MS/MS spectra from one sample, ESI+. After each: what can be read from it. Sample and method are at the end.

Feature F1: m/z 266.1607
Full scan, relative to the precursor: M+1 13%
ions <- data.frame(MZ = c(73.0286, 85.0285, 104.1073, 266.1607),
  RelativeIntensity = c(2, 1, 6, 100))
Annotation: Composition C11H24NO6+; not identified further. Confidence 0.97. Retention 8.3 min. Collision energy 30.
Candidates, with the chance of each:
- 0.31 5-aminopentyl beta-mannopyranoside, NCCCCCOC1OC(CO)C(O)C(O)C1O as [M+H]+
- 0.12 C[N+](C)(C)CCOC1OC(CO)C(O)C(O)C1O as [M]+
- 0.12 2-(hydroxymethyl)-6-(pentan-3-ylamino)oxyoxane-3,4,5-triol, CCC(CC)NOC1OC(CO)C(O)C(O)C1O as [M+H]+
- 0.06 CN(C)CCCOC1OC(C(O)CO)C(O)C1O as [M+H]+
- 0.04 2-(hydroxymethyl)-2-pent-4-enoxyoxane-3,4,5-triol, C=CCCCOC1(CO)OCC(O)C(O)C1O as [M+NH4]+
- 0.35 something else
Peak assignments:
- 73.0286 C3H5O2+
- 85.0285 C4H5O2+
- 104.1073 C5H14NO+
- 266.1607 precursor

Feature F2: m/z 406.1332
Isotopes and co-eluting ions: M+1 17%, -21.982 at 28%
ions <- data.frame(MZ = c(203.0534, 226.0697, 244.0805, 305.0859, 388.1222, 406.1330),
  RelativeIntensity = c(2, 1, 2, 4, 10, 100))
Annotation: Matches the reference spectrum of Gal.beta.1-4GlcNAc. Formula C14H25NO11, ion [M+Na]+, structure CC(=O)NC1C(O)OC(CO)C(OC2OC(CO)C(O)C(O)C2O)C1O. Regioisomers cannot be ruled out by MS2. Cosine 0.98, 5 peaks. Retention 8.4 min. Collision energy 30.
Peak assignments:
- 203.0534 C6H12NaO6+
- 226.0697 C8H13NNaO5+
- 244.0805 C8H15NNaO6+
- 305.0859 C10H18NaO9+
- 388.1222 C14H23NNaO10+ (H2O lost)
- 406.1330 precursor

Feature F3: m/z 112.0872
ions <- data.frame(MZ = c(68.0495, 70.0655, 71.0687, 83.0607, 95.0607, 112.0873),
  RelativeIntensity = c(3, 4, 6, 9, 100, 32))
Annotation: Composition C5H10N3+; not identified further. Confidence 1.00. Retention 8.4 min. Collision energy 30.
Peak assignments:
- 70.0655 C4H8N+ (CH2N2 lost)
- 83.0607 C4H7N2+ (CH3N lost)
- 95.0607 C5H7N2+ (NH3 lost)
- 112.0873 precursor

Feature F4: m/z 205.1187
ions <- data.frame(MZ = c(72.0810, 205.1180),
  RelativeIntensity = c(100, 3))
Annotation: Composition C8H17N2O4+; not identified further. Confidence 0.98. Retention 8.5 min. Collision energy 30.
Peak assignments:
- 72.0810 C4H10N+
- 205.1180 precursor

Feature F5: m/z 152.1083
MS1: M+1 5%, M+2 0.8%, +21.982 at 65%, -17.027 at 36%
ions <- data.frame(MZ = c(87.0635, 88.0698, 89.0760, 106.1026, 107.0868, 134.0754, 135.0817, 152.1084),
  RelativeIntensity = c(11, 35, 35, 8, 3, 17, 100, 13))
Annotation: No confident match or formula. Retention 8.8 min. Collision energy 30.

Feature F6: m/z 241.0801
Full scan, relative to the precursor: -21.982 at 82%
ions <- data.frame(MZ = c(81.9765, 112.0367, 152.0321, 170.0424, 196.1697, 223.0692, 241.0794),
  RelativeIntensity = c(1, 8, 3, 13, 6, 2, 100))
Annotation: Likely formula C8H14N2O5 ([M+Na]+, ion C8H14N2NaO5+). Confidence 0.99. Retention 8.9 min. Collision energy 30.
Candidates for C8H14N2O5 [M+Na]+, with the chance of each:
- 0.25 Alanine glutamate, CC(N)C(=O)NC(CCC(=O)O)C(=O)O
- 0.24 r-glutamyl alanine, CC(NC(=O)C(N)CCC(=O)O)C(=O)O
- 0.05 CC(NC(=O)CCC(N)C(=O)O)C(=O)O
- 0.46 something else
Peak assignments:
- 112.0367 C3H7NNaO2+
- 152.0321 C5H7NNaO3+ (C3H7NO2 lost)
- 170.0424 C5H9NNaO4+ (C3H5NO lost)
- 223.0692 C8H12N2NaO4+ (H2O lost)
- 241.0794 precursor

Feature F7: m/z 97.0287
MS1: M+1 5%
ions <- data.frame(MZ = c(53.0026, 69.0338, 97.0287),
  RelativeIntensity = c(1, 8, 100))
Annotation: Composition C5H5O2+; not identified further. Confidence 0.99. Retention 9.0 min. Collision energy 30.
Peak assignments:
- 53.0026 C3HO+ (C2H4O lost)
- 69.0338 C4H5O+ (CO lost)
- 97.0287 precursor

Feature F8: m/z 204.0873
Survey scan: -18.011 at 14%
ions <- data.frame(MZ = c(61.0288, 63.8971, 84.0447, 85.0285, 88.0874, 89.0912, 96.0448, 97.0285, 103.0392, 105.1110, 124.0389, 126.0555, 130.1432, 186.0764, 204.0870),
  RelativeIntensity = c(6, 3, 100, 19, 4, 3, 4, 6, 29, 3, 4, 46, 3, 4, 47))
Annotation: Composition C8H14NO5+; not identified further. Confidence 0.99. Retention 9.1 min. Collision energy 30.
Peak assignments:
- 61.0288 C2H5O2+
- 84.0447 C4H6NO+
- 85.0285 C4H5O2+
- 96.0448 C5H6NO+
- 97.0285 C5H5O2+
- 103.0392 C4H7O3+
- 126.0555 C6H8NO2+ (C2H6O3 lost)
- 186.0764 C8H12NO4+ (H2O lost)
- 204.0870 precursor

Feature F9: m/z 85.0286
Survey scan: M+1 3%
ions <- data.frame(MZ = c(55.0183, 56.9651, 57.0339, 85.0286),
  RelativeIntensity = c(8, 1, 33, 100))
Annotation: Composition C4H5O2+; not identified further. Confidence 0.99. Retention 9.1 min. Collision energy 30.
Peak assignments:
- 55.0183 C3H3O+ (CH2O lost)
- 57.0339 C3H5O+ (CO lost)
- 85.0286 precursor

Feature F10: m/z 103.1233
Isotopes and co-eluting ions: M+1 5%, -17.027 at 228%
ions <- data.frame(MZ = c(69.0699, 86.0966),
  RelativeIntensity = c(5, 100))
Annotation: C5H14N2, seen as [M+H]+; assigned to Cadaverine, NCCCCCN. Confidence 0.91. Retention 9.2 min. Collision energy 30.
Candidates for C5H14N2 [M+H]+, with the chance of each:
- 0.91 Cadaverine, NCCCCCN
- 0.09 something else
Peak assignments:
- 86.0966 C5H12N+ (NH3 lost)

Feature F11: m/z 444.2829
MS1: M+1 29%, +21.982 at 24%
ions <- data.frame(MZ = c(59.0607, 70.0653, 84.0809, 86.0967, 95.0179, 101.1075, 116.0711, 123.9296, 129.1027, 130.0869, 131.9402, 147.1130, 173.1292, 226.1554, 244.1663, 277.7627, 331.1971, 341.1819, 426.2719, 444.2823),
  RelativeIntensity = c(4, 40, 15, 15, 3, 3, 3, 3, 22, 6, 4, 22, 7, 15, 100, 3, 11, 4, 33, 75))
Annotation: Likely formula C20H37N5O6 ([M+H]+, ion C20H38N5O6+). Confidence 0.99. Retention 9.2 min. Collision energy 30.
Peak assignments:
- 59.0607 C2H7N2+
- 70.0653 C4H8N+
- 84.0809 C5H10N+
- 86.0967 C5H12N+
- 129.1027 C6H13N2O+
- 130.0869 C6H12NO2+
- 147.1130 C6H15N2O2+
- 173.1292 C8H17N2O2+
- 226.1554 C11H20N3O2+
- 244.1663 C11H22N3O3+
- 426.2719 C20H36N5O5+ (H2O lost)
- 444.2823 precursor

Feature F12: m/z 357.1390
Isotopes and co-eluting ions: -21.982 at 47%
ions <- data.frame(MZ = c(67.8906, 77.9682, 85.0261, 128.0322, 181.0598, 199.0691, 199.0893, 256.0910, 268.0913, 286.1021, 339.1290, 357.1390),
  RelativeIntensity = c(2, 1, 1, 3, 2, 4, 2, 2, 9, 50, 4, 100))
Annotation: Likely formula C12H22N4O7 ([M+Na]+, ion C12H22N4NaO7+). Another ion of the same compound would help confirm this. Confidence 0.90. Retention 9.3 min. Collision energy 30.
Peak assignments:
- 128.0322 C3H7NNaO3+
- 199.0691 C6H12N2NaO4+
- 268.0913 C9H15N3NaO5+ (C3H7NO2 lost)
- 286.1021 C9H17N3NaO6+ (C3H5NO lost)
- 339.1290 C12H20N4NaO6+ (H2O lost)
- 357.1390 precursor

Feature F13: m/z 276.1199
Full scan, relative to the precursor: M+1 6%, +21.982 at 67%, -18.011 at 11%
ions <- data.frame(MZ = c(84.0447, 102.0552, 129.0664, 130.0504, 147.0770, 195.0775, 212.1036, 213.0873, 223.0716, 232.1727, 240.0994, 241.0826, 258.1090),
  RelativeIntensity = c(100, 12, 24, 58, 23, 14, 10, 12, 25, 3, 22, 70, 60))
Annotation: Composition C10H18N3O6+; not identified further. Confidence 1.00. Retention 9.5 min. Collision energy 30.
Peak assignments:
- 84.0447 C4H6NO+
- 102.0552 C4H8NO2+
- 129.0664 C5H9N2O2+
- 130.0504 C5H8NO3+
- 147.0770 C5H11N2O3+
- 195.0775 C9H11N2O3+ (CH7NO3 lost)
- 212.1036 C9H14N3O3+ (CH2O2 + H2O lost)
- 213.0873 C9H13N2O4+ (CH5NO2 lost)
- 223.0716 C10H11N2O4+ (2 H2O + NH3 lost)
- 240.0994 C10H14N3O4+ (2 H2O lost)
- 241.0826 C10H13N2O5+ (H2O + NH3 lost)
- 258.1090 C10H16N3O5+ (H2O lost)

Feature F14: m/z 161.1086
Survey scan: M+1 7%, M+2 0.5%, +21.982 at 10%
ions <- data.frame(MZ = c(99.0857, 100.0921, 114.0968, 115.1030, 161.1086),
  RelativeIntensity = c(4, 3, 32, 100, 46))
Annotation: Unassigned. Retention 9.5 min. Collision energy 30.

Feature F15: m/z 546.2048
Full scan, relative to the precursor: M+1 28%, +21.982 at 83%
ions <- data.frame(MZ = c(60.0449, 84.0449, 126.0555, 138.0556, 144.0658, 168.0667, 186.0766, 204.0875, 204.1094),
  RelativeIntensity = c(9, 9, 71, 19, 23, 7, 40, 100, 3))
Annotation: Composition C20H36NO16+; not identified further. Confidence 1.00. Retention 9.6 min. Collision energy 30.
Peak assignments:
- 60.0449 C2H6NO+
- 84.0449 C4H6NO+
- 126.0555 C6H8NO2+
- 138.0556 C7H8NO2+
- 144.0658 C6H10NO3+
- 168.0667 C8H10NO3+
- 186.0766 C8H12NO4+
- 204.0875 C8H14NO5+

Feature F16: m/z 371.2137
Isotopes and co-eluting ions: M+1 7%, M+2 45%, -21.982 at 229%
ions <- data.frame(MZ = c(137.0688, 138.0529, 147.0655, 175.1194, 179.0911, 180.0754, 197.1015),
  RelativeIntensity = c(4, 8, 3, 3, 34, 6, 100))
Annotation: Composition C12H28N8NaO4+; not identified further. Likely class: Carboxylic acids and derivatives. Confidence 0.98. Retention 9.6 min. Collision energy 30.
Peak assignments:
- 179.0911 C6H12N4NaO+
- 180.0754 C6H11N3NaO2+
- 197.1015 C6H14N4NaO2+

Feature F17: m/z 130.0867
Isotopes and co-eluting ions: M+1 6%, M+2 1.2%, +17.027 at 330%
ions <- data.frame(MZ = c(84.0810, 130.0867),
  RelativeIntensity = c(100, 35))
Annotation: Likely formula C6H11NO2 ([M+H]+, ion C6H12NO2+). Confidence 0.97. Retention 9.7 min. Collision energy 30.
Peak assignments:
- 84.0810 C5H10N+ (CH2O2 lost)
- 130.0867 precursor

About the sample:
Species: Homo sapiens
Instrument: Thermo Q Exactive Plus Orbitrap
Material: jejunum lumen supernatant
Method: HILIC, positive mode
Time: time point 19
Run details: factor: Time point 19
Study: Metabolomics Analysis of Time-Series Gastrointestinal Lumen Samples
